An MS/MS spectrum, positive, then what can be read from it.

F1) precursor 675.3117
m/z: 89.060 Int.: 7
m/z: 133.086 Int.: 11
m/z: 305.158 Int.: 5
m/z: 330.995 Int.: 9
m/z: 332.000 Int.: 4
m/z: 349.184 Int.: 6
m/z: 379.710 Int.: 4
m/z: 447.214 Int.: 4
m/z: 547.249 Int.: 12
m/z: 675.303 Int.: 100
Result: Unknown. Elutes at 8.4 min.

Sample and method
Source given for the study: environmental samples
Acquired on: LTQ Orbitrap Elite
Preparation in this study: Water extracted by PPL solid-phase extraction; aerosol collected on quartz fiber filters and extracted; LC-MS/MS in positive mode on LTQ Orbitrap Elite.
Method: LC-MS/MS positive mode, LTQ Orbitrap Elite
Extract: PPL solid-phase extraction
Material: seawater or river water
Setting: surf zone
Latitude and longitude as deposited: 32.58 N, 117.13 W
Site: Imperial Beach
Dataset: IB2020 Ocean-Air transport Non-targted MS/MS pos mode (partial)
